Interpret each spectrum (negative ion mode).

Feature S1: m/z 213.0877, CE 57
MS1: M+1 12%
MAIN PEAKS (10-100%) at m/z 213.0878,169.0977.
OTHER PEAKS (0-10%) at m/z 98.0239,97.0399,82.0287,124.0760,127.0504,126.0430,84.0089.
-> Composition C9H13N2O4-; not identified further. It comes off at 101 s.
Annotated peaks: 82.0287 C4H4NO- loss of C5H9NO3; 97.0399 C4H5N2O- loss of C5H8O3; 98.0239 C4H4NO2- loss of C5H9NO2; 124.0760 C7H10NO- loss of C2H3NO3; 127.0504 C5H7N2O2- loss of C4H6O2; 169.0977 C8H13N2O2- loss of CO2; 213.0878 C9H13N2O4- precursor

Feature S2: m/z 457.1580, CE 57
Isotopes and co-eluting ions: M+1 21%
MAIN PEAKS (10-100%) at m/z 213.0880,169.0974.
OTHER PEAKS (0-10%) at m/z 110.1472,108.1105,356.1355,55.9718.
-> No annotation. It comes off at 102 s.

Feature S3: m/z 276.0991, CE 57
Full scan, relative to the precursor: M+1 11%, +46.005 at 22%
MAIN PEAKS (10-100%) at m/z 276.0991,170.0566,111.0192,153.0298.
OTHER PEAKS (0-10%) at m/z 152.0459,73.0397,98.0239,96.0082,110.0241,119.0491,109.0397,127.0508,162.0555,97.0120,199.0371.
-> Likely formula C13H15N3O4 ([M-H]-, ion C13H14N3O4-). Class: Carboxylic acids and derivatives. It comes off at 102 s.
Annotated peaks: 73.0397 C2H5N2O-; 96.0082 C4H2NO2- loss of C9H12N2O2; 98.0239 C4H4NO2- loss of C9H10N2O2; 109.0397 C5H5N2O- loss of C8H9NO3; 110.0241 C5H4NO2- loss of C8H10N2O2; 111.0192 C4H3N2O2- loss of C9H11NO2; 119.0491 C8H7O- loss of C5H7N3O3; 127.0508 C5H7N2O2- loss of C8H7NO2; 152.0459 C6H6N3O2- loss of C7H8O2; 153.0298 C6H5N2O3- loss of C7H9NO; 162.0555 C9H8NO2- loss of C4H6N2O2; 170.0566 C6H8N3O3- loss of C7H6O; 276.0991 C13H14N3O4- precursor
Structure candidates for C13H15N3O4 [M-H]-, most likely first: NC(=O)CC1NC(=O)C(Cc2ccc(O)cc2)NC1=O (in silico) 0.18; O=C1CNC(=O)C(Cc2ccc(O)cc2)NC(=O)CN1 (in silico) 0.03; not listed 0.79

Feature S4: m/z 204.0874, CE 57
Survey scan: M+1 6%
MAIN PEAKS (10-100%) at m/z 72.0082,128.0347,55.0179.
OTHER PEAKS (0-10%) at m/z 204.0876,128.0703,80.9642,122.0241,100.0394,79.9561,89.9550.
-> Likely formula C8H15NO5 ([M-H]-, ion C8H14NO5-). Class: Carboxylic acids and derivatives. It comes off at 103 s.
Annotated peaks: 55.0179 C3H3O- loss of C5H11NO4; 72.0082 C2H2NO2- loss of C6H12O3; 100.0394 C4H6NO2- loss of C4H8O3; 122.0241 C6H4NO2- loss of C2H10O3; 128.0347 C5H6NO3- loss of C3H8O2; 128.0703 C6H10NO2- loss of C2H4O3; 204.0876 C8H14NO5- precursor
Structure candidates for C8H15NO5 [M-H]-, most likely first: COC(=O)C(C)NC(C(=O)O)C(C)O (in silico) 0.19; 3-hydroxy-2-(2-methoxypropanoylamino)butanoic acid, COC(C)C(=O)NC(C(=O)O)C(C)O 0.06; CC1(C)OCC(C(O)C(N)C(=O)O)O1 0.03; not listed 0.72

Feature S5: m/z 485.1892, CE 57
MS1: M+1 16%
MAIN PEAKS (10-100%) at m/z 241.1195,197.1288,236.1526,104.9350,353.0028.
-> Unknown. It comes off at 103 s.

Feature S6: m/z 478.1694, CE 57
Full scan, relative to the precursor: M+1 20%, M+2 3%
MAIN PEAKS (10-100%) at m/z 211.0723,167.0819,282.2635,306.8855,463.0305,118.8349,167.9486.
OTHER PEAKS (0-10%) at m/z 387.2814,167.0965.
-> No annotation. It comes off at 104 s.

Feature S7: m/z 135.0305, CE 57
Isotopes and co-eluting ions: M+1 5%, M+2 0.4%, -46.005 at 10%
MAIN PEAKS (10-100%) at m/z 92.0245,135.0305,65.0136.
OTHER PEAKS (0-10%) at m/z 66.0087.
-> Composition C5H3N4O-; not identified further. Class: Imidazopyrimidines. It comes off at 105 s.
Annotated peaks: 65.0136 C3HN2- loss of C2H2N2O; 92.0245 C4H2N3- loss of HNCO; 135.0305 C5H3N4O- precursor

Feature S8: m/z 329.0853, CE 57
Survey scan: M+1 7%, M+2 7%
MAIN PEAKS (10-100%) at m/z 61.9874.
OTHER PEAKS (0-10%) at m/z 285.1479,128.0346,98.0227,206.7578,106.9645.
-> Unassigned. It comes off at 105 s.

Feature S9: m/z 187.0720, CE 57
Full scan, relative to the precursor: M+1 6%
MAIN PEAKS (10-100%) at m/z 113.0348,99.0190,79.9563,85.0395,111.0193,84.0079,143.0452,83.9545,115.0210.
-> Composition C7H11N2O4-; not identified further. It comes off at 109 s.
Annotated peaks: 84.0079 C3H2NO2- loss of C4H9NO2; 85.0395 C3H5N2O- loss of C4H6O3; 99.0190 C3H3N2O2- loss of C4H8O2; 111.0193 C4H3N2O2- loss of C3H8O2; 113.0348 C4H5N2O2- loss of C3H6O2; 143.0452 C5H7N2O3- loss of C2H4O

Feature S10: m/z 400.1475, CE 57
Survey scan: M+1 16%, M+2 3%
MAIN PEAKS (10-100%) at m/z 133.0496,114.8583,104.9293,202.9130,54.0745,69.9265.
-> Not annotated. It comes off at 110 s.

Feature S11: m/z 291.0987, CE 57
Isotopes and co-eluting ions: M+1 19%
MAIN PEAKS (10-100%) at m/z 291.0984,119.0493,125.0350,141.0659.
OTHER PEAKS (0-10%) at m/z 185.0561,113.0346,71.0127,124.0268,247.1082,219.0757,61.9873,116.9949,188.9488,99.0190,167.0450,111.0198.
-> Composition C14H15N2O5-; not identified further. Class: Carboxylic acids and derivatives. It comes off at 113 s.
Annotated peaks: 71.0127 C3H3O2-; 99.0190 C3H3N2O2- loss of C11H12O3; 111.0198 C4H3N2O2- loss of C10H12O3; 113.0346 C4H5N2O2- loss of C10H10O3; 116.9949 C2HN2O4- loss of C12H14O; 119.0493 C8H7O- loss of C6H8N2O4; 125.0350 C5H5N2O2- loss of C9H10O3; 141.0659 C6H9N2O2- loss of C8H6O3; 167.0450 C7H7N2O3- loss of C7H8O2; 185.0561 C7H9N2O4- loss of C7H6O; 219.0757 C11H11N2O3- loss of C3H4O2; 247.1082 C13H15N2O3- loss of CO2; 291.0984 C14H15N2O5- precursor

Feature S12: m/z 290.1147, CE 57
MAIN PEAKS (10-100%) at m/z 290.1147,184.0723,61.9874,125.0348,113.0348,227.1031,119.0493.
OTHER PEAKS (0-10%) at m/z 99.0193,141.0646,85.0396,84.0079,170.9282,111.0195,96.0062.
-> Composition C14H16N3O4-; not identified further. Class: Carboxylic acids and derivatives. It comes off at 113 s.
Annotated peaks: 84.0079 C3H2NO2-; 85.0396 C3H5N2O-; 99.0193 C3H3N2O2- loss of C11H13NO2; 111.0195 C4H3N2O2- loss of C10H13NO2; 113.0348 C4H5N2O2- loss of C10H11NO2; 119.0493 C8H7O- loss of C6H9N3O3; 125.0348 C5H5N2O2- loss of C9H11NO2; 141.0646 C6H9N2O2- loss of C8H7NO2; 184.0723 C7H10N3O3- loss of C7H6O; 290.1147 C14H16N3O4- precursor

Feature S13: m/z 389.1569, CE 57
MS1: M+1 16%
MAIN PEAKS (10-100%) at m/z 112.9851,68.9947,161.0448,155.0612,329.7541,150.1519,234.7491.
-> No confident match or formula. It comes off at 114 s.

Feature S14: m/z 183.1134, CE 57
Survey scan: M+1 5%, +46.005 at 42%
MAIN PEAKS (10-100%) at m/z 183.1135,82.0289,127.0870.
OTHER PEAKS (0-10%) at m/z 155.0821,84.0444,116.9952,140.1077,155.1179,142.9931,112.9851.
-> Composition C9H15N2O2-; not identified further. Class: Carboxylic acids and derivatives. May be an in-source fragment. It comes off at 114 s.
Annotated peaks: 82.0289 C4H4NO- loss of C5H11NO; 84.0444 C4H6NO- loss of C5H9NO; 127.0870 C6H11N2O- loss of C3H4O; 140.1077 C8H14NO- loss of HNCO; 155.0821 C7H11N2O2- loss of C2H4; 155.1179 C8H15N2O- loss of CO; 183.1135 C9H15N2O2- precursor

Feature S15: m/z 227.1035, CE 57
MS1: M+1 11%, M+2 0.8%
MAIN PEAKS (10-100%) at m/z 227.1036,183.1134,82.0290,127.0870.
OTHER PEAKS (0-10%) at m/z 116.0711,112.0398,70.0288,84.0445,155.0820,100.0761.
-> Composition C10H15N2O4-; not identified further. Class: Carboxylic acids and derivatives. It comes off at 114 s.
Annotated peaks: 70.0288 C3H4NO- loss of C7H11NO3; 82.0290 C4H4NO- loss of C6H11NO3; 84.0445 C4H6NO- loss of C6H9NO3; 112.0398 C5H6NO2- loss of C5H9NO2; 116.0711 C5H10NO2- loss of C5H5NO2; 127.0870 C6H11N2O- loss of C4H4O3; 183.1134 C9H15N2O2- loss of CO2; 227.1036 C10H15N2O4- precursor

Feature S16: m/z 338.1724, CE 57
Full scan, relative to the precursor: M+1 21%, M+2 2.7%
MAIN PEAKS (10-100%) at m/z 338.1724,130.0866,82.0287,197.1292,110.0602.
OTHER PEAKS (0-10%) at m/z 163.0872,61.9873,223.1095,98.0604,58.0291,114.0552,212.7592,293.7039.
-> Composition C16H24N3O5-; not identified further. It comes off at 114 s.
Annotated peaks: 58.0291 C2H4NO-; 82.0287 C4H4NO-; 98.0604 C5H8NO-; 110.0602 C6H8NO-; 114.0552 C5H8NO2-; 130.0866 C6H12NO2-; 163.0872 C9H11N2O- loss of C7H13NO4; 197.1292 C10H17N2O2- loss of C6H7NO3; 338.1724 C16H24N3O5- precursor

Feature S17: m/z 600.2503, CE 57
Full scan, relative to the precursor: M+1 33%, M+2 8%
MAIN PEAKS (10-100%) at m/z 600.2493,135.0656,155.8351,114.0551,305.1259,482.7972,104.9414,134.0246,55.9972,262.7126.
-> No annotation. It comes off at 115 s.

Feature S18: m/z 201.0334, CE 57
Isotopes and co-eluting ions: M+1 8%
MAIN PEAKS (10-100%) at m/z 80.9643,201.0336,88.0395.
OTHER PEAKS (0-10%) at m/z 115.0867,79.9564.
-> Likely formula C7H10N2O3S ([M-H]-, ion C7H9N2O3S-). It comes off at 115 s.
Annotated peaks: 80.9643 HO3S- loss of C7H8N2; 88.0395 C3H6NO2- loss of C4H3NOS; 201.0336 C7H9N2O3S- precursor
Structure candidates for C7H10N2O3S [M-H]-, most likely first: (4-aminoanilino)methanesulfonic acid, Nc1ccc(NCS(=O)(=O)O)cc1 0.14; (2,5-diaminophenyl)methanesulfonic acid, Nc1ccc(N)c(CS(=O)(=O)O)c1 0.07; not listed 0.79

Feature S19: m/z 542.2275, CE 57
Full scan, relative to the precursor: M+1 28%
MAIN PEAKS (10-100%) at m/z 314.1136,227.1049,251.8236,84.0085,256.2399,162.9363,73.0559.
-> Unknown. It comes off at 116 s.

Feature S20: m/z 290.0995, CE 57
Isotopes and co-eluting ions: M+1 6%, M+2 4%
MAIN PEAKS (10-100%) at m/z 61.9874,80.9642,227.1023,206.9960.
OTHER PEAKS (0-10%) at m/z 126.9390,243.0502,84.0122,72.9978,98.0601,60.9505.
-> Unknown. It comes off at 117 s.

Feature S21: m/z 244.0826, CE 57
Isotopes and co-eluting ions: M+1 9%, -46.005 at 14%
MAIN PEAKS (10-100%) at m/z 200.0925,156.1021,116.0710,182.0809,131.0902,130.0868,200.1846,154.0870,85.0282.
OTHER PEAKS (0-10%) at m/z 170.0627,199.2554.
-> Composition C10H14NO6-; not identified further. Class: Carboxylic acids and derivatives. It comes off at 120 s.
Annotated peaks: 85.0282 C4H5O2- loss of C6H9NO4; 116.0710 C5H10NO2- loss of C5H4O4; 130.0868 C6H12NO2- loss of C4H2O4; 154.0870 C8H12NO2- loss of C2H2O4; 156.1021 C8H14NO2- loss of C2O4; 182.0809 C9H12NO3- loss of CH2O3; 200.0925 C9H14NO4- loss of CO2

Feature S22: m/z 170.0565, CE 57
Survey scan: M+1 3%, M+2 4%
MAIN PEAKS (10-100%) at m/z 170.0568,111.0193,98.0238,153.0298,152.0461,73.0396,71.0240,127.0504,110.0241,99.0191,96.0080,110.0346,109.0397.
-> Composition C6H8N3O3-; not identified further. Class: Carboxylic acids and derivatives. It comes off at 120 s.
Annotated peaks: 71.0240 C2H3N2O- loss of C4H5NO2; 73.0396 C2H5N2O- loss of C4H3NO2; 96.0080 C4H2NO2- loss of C2H6N2O; 98.0238 C4H4NO2- loss of C2H4N2O; 99.0191 C3H3N2O2- loss of C3H5NO; 109.0397 C5H5N2O- loss of CH3NO2; 110.0241 C5H4NO2- loss of CH4N2O; 110.0346 C4H4N3O- loss of C2H4O2; 111.0193 C4H3N2O2- loss of C2H5NO; 127.0504 C5H7N2O2- loss of HNCO; 152.0461 C6H6N3O2- loss of H2O; 153.0298 C6H5N2O3- loss of NH3; 170.0568 C6H8N3O3- precursor

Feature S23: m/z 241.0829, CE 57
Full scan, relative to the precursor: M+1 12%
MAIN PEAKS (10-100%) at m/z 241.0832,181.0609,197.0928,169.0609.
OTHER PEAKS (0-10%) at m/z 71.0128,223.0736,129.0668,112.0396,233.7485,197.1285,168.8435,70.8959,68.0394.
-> Composition C10H13N2O5-; not identified further. It comes off at 120 s.
Annotated peaks: 71.0128 C3H3O2- loss of C7H10N2O3; 112.0396 C5H6NO2- loss of C5H7NO3; 129.0668 C5H9N2O2- loss of C5H4O3; 169.0609 C7H9N2O3- loss of C3H4O2; 181.0609 C8H9N2O3- loss of C2H4O2; 197.0928 C9H13N2O3- loss of CO2; 241.0832 C10H13N2O5- precursor

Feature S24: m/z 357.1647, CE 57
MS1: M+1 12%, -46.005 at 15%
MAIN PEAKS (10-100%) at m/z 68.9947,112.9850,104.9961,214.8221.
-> Composition C14H24F3N2O5-; not identified further. Class: Carboxylic acids and derivatives. This ion alone may not settle the call. It comes off at 121 s.
Annotated peaks: 68.9947 CF3-; 112.9850 C2F3O2-

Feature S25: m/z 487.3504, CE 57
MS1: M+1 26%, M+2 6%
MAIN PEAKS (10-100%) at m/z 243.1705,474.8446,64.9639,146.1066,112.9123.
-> Composition C24H47N4O6-; not identified further. Class: Carboxylic acids and derivatives. This ion alone may not settle the call. It comes off at 122 s.
Annotated peaks: 243.1705 C12H23N2O3-

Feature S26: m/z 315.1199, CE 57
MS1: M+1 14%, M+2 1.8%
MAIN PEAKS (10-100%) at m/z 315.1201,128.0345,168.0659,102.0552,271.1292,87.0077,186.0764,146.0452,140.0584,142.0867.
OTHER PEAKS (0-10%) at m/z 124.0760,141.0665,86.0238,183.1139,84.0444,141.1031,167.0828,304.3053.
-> Composition C13H19N2O7-; not identified further. It comes off at 123 s.
Annotated peaks: 84.0444 C4H6NO-; 86.0238 C3H4NO2-; 87.0077 C3H3O3-; 102.0552 C4H8NO2-; 124.0760 C7H10NO- loss of C6H9NO6; 128.0345 C5H6NO3- loss of C8H13NO4; 141.0665 C6H9N2O2- loss of C7H10O5; 141.1031 C7H13N2O- loss of C6H6O6; 142.0867 C7H12NO2- loss of C6H7NO5; 146.0452 C5H8NO4- loss of C8H11NO3; 168.0659 C8H10NO3- loss of C5H9NO4; 183.1139 C9H15N2O2- loss of C4H4O5; 186.0764 C8H12NO4- loss of C5H7NO3; 271.1292 C12H19N2O5- loss of CO2; 315.1201 C13H19N2O7- precursor

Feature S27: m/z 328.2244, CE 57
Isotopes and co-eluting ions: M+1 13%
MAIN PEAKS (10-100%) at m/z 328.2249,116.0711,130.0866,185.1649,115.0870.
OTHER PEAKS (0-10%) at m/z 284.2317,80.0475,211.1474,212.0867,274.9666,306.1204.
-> Likely formula C16H31N3O4 ([M-H]-, ion C16H30N3O4-). It comes off at 125 s.
Annotated peaks: 115.0870 C5H11N2O-; 116.0711 C5H10NO2-; 130.0866 C6H12NO2- loss of C10H18N2O2; 185.1649 C10H21N2O- loss of C6H9NO3; 284.2317 C15H30N3O2- loss of CO2; 328.2249 C16H30N3O4- precursor
Structure candidates for C16H31N3O4 [M-H]-, most likely first: Val-Ile-Val, CCC(C)C(NC(=O)C(N)C(C)C)C(=O)NC(C(=O)O)C(C)C 0.04; Val-Val-Ile, CCC(C)C(NC(=O)C(NC(=O)C(N)C(C)C)C(C)C)C(=O)O 0.03; Val-Leu-Val, CC(C)CC(NC(=O)C(N)C(C)C)C(=O)NC(C(=O)O)C(C)C 0.03; not listed 0.90

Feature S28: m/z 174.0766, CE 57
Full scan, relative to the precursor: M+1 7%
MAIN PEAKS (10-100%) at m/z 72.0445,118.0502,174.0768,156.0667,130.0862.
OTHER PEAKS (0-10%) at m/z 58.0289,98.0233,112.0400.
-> Composition C7H12NO4-; not identified further. Class: Carboxylic acids and derivatives. It comes off at 125 s.
Annotated peaks: 58.0289 C2H4NO- loss of C5H8O3; 72.0445 C3H6NO- loss of C4H6O3; 98.0233 C4H4NO2- loss of C3H8O2; 112.0400 C5H6NO2- loss of C2H6O2; 118.0502 C4H8NO3- loss of C3H4O; 130.0862 C6H12NO2- loss of CO2; 156.0667 C7H10NO3- loss of H2O; 174.0768 C7H12NO4- precursor

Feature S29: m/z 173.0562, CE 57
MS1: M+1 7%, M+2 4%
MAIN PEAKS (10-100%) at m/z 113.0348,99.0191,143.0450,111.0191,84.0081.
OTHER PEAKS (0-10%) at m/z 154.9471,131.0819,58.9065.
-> Composition C6H9N2O4-; not identified further. It comes off at 126 s.
Annotated peaks: 84.0081 C3H2NO2- loss of C3H7NO2; 99.0191 C3H3N2O2- loss of C3H6O2; 111.0191 C4H3N2O2- loss of C2H6O2; 113.0348 C4H5N2O2- loss of C2H4O2; 143.0450 C5H7N2O3- loss of CH2O

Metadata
Instrument: Thermo Q Exactive HF hybrid Orbitrap
Treatment: Tetrahydrozolinehydrochloride
Run type: medium control
Dose: 20 µM
Material: bacterial growth medium
Medium: Brain Heart Infusion
Sample: sample source: bacterial growth media
Dataset: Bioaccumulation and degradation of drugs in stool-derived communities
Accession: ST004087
